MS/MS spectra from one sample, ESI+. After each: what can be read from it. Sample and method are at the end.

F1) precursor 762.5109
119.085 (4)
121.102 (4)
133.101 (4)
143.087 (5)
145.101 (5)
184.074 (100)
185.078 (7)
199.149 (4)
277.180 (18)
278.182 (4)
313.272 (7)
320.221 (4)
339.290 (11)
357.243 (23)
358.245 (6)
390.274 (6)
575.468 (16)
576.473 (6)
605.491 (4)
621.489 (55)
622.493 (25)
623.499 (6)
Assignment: The ion is C43H73NO8P+. Likely class: Glycerophospholipids. (p = 0.91). Elutes at 9.5 min.
Assigned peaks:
- 621.489 = C41H65O4+
- 575.468 = C36H63O5+
- 357.243 = C23H33O3+
- 339.290 = C21H39O3+
- 277.180 = C17H25O3+
- 199.149 = C15H19+
- 145.101 = C11H13+
- 133.101 = C10H13+
- 119.085 = C9H11+

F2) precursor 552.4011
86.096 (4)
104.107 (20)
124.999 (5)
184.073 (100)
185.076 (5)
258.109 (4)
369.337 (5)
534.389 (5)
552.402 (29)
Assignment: [M+H]+ of LPC 20:0, C28H58NO7P (rule-based lipid annotation). Elutes at 8.3 min.
Assigned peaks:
- 552.402 = C28H59NO7P+ precursor
- 369.337 = C23H45O3+
- 124.999 = C2H6O4P+
- 104.107 = C5H14NO+
- 86.096 = C5H12N+

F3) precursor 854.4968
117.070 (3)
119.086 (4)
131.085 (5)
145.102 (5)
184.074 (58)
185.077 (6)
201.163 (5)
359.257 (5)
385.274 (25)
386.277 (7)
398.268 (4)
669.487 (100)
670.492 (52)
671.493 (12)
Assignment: PS 42:11, C48H72NO10P, [M+H]+; phosphatidylserine by its class-specific fragments. Elutes at 9.8 min.
Assigned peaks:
- 398.268 = C18H41NO6P+
- 385.274 = C25H37O3+
- 145.102 = C11H13+
- 131.085 = C10H11+
- 119.086 = C9H11+

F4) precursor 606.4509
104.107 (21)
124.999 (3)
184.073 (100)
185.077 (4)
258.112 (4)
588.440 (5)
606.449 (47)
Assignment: Lipid: LPC 24:1 (C32H64NO7P, [M+H]+). Elutes at 9.1 min.
Assigned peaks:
- 606.449 = C32H65NO7P+ precursor
- 588.440 = C32H63NO6P+
- 104.107 = C5H14NO+

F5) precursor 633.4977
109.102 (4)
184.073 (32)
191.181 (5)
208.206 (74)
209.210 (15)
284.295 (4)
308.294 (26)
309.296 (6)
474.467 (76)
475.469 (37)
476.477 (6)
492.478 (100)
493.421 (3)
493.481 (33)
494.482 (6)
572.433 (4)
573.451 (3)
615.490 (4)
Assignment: The ion is C34H70N2O6P+. Likely class: Organic phosphoric acids and derivatives. (p = 1.00). Elutes at 9.6 min.
Assigned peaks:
- 492.478 = C32H62NO2+
- 474.467 = C32H60NO+
- 208.206 = C14H26N+
- 191.181 = C14H23+

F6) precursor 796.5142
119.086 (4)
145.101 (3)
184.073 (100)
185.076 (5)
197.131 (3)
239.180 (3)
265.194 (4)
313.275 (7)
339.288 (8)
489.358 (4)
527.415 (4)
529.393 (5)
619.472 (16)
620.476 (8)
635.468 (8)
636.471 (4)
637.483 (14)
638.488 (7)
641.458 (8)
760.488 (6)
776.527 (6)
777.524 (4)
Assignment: The ion is C43H75NO10P+. Likely class: Glycerophospholipids. (p = 0.92). Elutes at 8.6 min.
Assigned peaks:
- 489.358 = C30H49O5+
- 313.275 = C19H37O3+

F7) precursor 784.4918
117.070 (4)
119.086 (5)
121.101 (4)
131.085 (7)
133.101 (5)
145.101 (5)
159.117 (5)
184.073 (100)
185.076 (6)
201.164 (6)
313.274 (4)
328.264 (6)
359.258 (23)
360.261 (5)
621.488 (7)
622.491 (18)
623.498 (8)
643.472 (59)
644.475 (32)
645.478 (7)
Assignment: The ion is C45H71NO8P+. (p = 0.95). Elutes at 9.6 min.
Assigned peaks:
- 621.488 = C41H65O4+
- 359.258 = C23H35O3+
- 328.264 = C22H34NO+
- 201.164 = C15H21+
- 159.117 = C12H15+
- 145.101 = C11H13+
- 133.101 = C10H13+
- 131.085 = C10H11+
- 119.086 = C9H11+

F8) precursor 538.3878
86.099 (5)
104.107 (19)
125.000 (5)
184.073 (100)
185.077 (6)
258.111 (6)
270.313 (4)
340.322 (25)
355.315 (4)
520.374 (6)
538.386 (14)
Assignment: Fragments are those of a lysophosphatidylcholine. Mass fits LPC 19:0, C27H56NO7P, as [M+H]+. The spectrum gives chain length, not branching or attachment site. Elutes at 7.9 min.
Assigned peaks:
- 538.386 = C27H57NO7P+ precursor
- 340.322 = C21H42NO2+
- 258.111 = C8H21NO6P+
- 125.000 = C2H6O4P+
- 104.107 = C5H14NO+

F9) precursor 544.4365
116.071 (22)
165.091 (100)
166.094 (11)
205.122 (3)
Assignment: The ion is C34H58NO4+. (p = 0.95). Elutes at 9.5 min.
Assigned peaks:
- 165.091 = C10H13O2+
- 116.071 = C5H10NO2+

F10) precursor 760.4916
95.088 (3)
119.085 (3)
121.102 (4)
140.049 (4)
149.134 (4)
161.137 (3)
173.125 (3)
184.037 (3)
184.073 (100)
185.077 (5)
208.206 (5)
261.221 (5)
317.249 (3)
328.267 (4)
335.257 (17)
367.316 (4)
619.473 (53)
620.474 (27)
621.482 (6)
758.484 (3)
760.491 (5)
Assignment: The ion is C43H71NO8P+. Likely class: Glycerophospholipids. (p = 0.99). Elutes at 8.8 min.
Assigned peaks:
- 619.473 = C41H63O4+
- 208.206 = C14H26N+

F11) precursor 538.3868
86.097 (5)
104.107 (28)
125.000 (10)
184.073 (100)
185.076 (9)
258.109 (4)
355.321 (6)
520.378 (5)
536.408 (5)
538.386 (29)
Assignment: Level 3: LPC 19:0 | C27H56NO7P | [M+H]+. Branching and the place of the chain on the backbone are not determined. Elutes at 8.0 min.
Assigned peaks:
- 538.386 = C27H57NO7P+ precursor
- 520.378 = C27H55NO6P+
- 355.321 = C22H43O3+
- 125.000 = C2H6O4P+
- 104.107 = C5H14NO+
- 86.097 = C5H12N+

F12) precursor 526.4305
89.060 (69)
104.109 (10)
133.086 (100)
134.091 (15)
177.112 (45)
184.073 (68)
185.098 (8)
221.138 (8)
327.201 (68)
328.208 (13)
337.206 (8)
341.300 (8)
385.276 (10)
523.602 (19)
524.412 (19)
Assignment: No annotation. Elutes at 8.1 min.

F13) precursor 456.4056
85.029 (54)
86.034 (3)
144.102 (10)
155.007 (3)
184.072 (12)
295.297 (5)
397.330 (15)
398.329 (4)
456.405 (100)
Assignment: acylcarnitine; CAR 20:0; C27H53NO4; [M+H]+. Elutes at 8.7 min.
Assigned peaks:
- 456.405 = C27H54NO4+ precursor
- 144.102 = C7H14NO2+
- 85.029 = C4H5O2+

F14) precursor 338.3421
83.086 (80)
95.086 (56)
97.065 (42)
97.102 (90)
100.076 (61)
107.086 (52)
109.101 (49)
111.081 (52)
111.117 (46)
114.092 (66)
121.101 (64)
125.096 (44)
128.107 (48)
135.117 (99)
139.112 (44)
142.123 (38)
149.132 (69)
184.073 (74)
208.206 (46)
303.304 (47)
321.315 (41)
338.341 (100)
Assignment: Lipid FA 22:1 amide (C22H43NO, [M+H]+), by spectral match. (fatty acid amide). Elutes at 9.7 min.
Assigned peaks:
- 338.341 = C22H44NO+ precursor
- 321.315 = C22H41O+
- 149.132 = C11H17+
- 142.123 = C8H16NO+
- 139.112 = C9H15O+
- 135.117 = C10H15+
- 128.107 = C7H14NO+
- 125.096 = C8H13O+
- 121.101 = C9H13+
- 114.092 = C6H12NO+
- 111.117 = C8H15+
- 111.081 = C7H11O+
- 109.101 = C8H13+
- 107.086 = C8H11+
- 100.076 = C5H10NO+
- 97.102 = C7H13+
- 97.065 = C6H9O+
- 95.086 = C7H11+
- 83.086 = C6H11+

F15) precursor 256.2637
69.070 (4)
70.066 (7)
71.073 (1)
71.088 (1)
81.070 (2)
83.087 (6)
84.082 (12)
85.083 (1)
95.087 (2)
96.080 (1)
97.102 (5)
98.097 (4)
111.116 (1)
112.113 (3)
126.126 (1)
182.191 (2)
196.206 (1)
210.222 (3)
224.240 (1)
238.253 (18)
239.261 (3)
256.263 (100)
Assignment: C16H34NO+; most likely C16H33NO as [M+H]+. No structure assigned. (p = 0.97). Elutes at 9.2 min.
Assigned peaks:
- 256.263 = C16H34NO+ precursor
- 238.253 = C16H32N+
- 210.222 = C14H28N+
- 196.206 = C13H26N+
- 182.191 = C12H24N+
- 112.113 = C7H14N+
- 111.116 = C8H15+
- 98.097 = C6H12N+
- 97.102 = C7H13+
- 96.080 = C6H10N+
- 84.082 = C5H10N+
- 83.087 = C6H11+
- 81.070 = C6H9+
- 69.070 = C5H9+

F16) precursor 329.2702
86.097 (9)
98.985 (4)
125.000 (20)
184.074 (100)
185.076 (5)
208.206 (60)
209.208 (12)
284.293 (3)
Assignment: Unassigned. Elutes at 9.8 min.

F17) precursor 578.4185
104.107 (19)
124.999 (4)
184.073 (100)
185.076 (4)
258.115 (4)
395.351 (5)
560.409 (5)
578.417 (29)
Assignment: Lipid: LPC 22:1 (C30H60NO7P, [M+H]+). Elutes at 8.4 min.
Assigned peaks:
- 578.417 = C30H61NO7P+ precursor
- 560.409 = C30H59NO6P+
- 104.107 = C5H14NO+

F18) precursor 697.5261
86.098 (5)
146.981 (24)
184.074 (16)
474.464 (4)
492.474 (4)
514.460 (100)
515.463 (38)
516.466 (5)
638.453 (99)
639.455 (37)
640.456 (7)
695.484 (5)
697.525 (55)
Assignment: [M+Na]+ of SM 32:1;O2, C37H75N2O6P. (p = 0.95). Elutes at 9.8 min.
Assigned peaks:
- 697.525 = C37H75N2NaO6P+ precursor
- 638.453 = C34H66NNaO6P+
- 514.460 = C32H61NNaO2+
- 474.464 = C30H61NNaO+
- 86.098 = C5H12N+

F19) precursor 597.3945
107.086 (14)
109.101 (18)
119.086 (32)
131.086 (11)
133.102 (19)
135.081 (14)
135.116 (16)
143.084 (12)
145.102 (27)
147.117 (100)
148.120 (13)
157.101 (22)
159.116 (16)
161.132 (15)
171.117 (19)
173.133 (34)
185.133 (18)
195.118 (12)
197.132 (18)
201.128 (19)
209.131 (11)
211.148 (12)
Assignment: The ion is C40H53O4+. Likely class: Prenol lipids. (p = 1.00). Elutes at 9.2 min.
Assigned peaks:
- 211.148 = C16H19+
- 201.128 = C14H17O+
- 195.118 = C15H15+
- 185.133 = C14H17+
- 173.133 = C13H17+
- 171.117 = C13H15+
- 157.101 = C12H13+
- 147.117 = C11H15+
- 145.102 = C11H13+
- 135.081 = C9H11O+
- 133.102 = C10H13+
- 131.086 = C10H11+
- 119.086 = C9H11+
- 109.101 = C8H13+
- 107.086 = C8H11+

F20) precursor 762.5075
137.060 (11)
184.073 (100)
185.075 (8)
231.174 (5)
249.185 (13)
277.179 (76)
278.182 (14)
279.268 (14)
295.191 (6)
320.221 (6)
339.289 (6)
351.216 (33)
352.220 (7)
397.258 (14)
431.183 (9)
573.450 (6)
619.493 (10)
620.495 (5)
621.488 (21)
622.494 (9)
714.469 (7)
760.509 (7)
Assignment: The ion is C43H73NO8P+. Likely class: Glycerophospholipids. (p = 0.93). Elutes at 9.4 min.
Assigned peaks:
- 621.488 = C41H65O4+
- 431.183 = C20H32O8P+
- 351.216 = C20H31O5+
- 295.191 = C17H27O4+
- 249.185 = C16H25O2+
- 231.174 = C16H23O+
- 137.060 = C8H9O2+

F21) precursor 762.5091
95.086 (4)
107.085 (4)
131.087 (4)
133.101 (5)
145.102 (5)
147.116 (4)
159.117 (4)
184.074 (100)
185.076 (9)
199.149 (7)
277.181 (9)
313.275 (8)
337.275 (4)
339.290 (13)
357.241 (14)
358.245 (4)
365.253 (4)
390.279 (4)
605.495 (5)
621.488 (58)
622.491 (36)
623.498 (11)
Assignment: The ion is C43H73NO8P+. (p = 0.91). Elutes at 9.5 min.
Assigned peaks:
- 605.495 = C41H65O3+
- 357.241 = C16H38O6P+
- 339.290 = C21H39O3+
- 337.275 = C21H37O3+
- 313.275 = C19H37O3+
- 277.181 = C17H25O3+
- 199.149 = C15H19+
- 145.102 = C11H13+
- 133.101 = C10H13+
- 131.087 = C10H11+
- 95.086 = C7H11+

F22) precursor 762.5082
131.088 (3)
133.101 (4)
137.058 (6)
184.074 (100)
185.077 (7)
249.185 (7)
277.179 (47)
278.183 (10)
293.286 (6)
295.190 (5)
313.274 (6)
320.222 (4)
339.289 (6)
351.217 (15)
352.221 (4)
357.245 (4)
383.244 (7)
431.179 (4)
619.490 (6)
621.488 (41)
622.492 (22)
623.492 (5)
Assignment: The ion is C43H73NO8P+. Likely class: Glycerophospholipids. (p = 0.93). Elutes at 9.4 min.
Assigned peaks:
- 351.217 = C20H31O5+
- 313.274 = C19H37O3+
- 295.190 = C17H27O4+
- 293.286 = C20H37O+
- 249.185 = C16H25O2+
- 133.101 = C10H13+

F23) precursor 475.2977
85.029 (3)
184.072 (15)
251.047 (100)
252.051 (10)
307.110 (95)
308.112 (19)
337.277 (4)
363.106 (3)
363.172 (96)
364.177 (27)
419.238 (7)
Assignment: C28H44O4P+; most likely C28H43O4P as [M+H]+. No structure assigned. Likely class: Organic phosphoric acids and derivatives. (p = 0.90). Elutes at 8.3 min.
Chance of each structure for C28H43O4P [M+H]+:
- bis(2,4-ditert-butylphenyl) hydrogen phosphate, CC(C)(C)c1ccc(OP(=O)(O)Oc2ccc(C(C)(C)C)cc2C(C)(C)C)c(C(C)(C)C)c1 0.30
- bis(2,6-ditert-butylphenyl) hydrogen phosphate, CC(C)(C)c1cccc(C(C)(C)C)c1OP(=O)(O)Oc1c(C(C)(C)C)cccc1C(C)(C)C 0.07
- CC(C)(C)CC(C)(C)c1ccc(OP(=O)(O)Oc2ccc(C(C)(C)CC(C)(C)C)cc2)cc1 0.04
- bis(3,5-ditert-butylphenyl) hydrogen phosphate, CC(C)(C)c1cc(OP(=O)(O)Oc2cc(C(C)(C)C)cc(C(C)(C)C)c2)cc(C(C)(C)C)c1 0.03
- something else 0.56
Assigned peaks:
- 363.172 = C20H28O4P+
- 307.110 = C16H20O4P+
- 251.047 = C12H12O4P+

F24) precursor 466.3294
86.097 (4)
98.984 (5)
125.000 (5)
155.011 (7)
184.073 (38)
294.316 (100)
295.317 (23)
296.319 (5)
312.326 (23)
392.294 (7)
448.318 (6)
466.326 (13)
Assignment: C23H49NO6P+; most likely C23H48NO6P as [M+H]+. No structure assigned. Likely class: Glycerophospholipids. (p = 0.96). Elutes at 7.9 min.
Chance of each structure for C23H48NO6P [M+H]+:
- CCCCCCCCC=CCCCCCCCCNCCOP(=O)(O)OCC(O)CO (in silico) 0.09
- something else 0.91
Assigned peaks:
- 466.326 = C23H49NO6P+ precursor
- 392.294 = C20H43NO4P+
- 294.316 = C20H40N+
- 155.011 = C3H8O5P+
- 125.000 = C2H6O4P+
- 98.984 = H4O4P+

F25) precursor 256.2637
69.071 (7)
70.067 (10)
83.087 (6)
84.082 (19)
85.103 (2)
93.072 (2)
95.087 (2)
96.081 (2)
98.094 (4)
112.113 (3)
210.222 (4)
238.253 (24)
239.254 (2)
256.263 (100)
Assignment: C16H34NO+; most likely C16H33NO as [M+H]+. No structure assigned. (p = 0.97). Elutes at 9.2 min.
Assigned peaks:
- 256.263 = C16H34NO+ precursor
- 238.253 = C16H32N+
- 210.222 = C14H28N+
- 112.113 = C7H14N+
- 96.081 = C6H10N+
- 84.082 = C5H10N+
- 69.071 = C5H9+

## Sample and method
Source given for the study: food metagenome
Acquired on: maXis
Study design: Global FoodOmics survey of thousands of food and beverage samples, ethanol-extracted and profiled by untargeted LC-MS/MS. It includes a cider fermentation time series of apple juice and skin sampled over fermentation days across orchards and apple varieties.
Sample metadata: extract: ethanol-water; material: food; method: C18 reverse phase, positive ESI, maXis Impact HD
Project: GFOP - Food - Plate1-26;28
Accession: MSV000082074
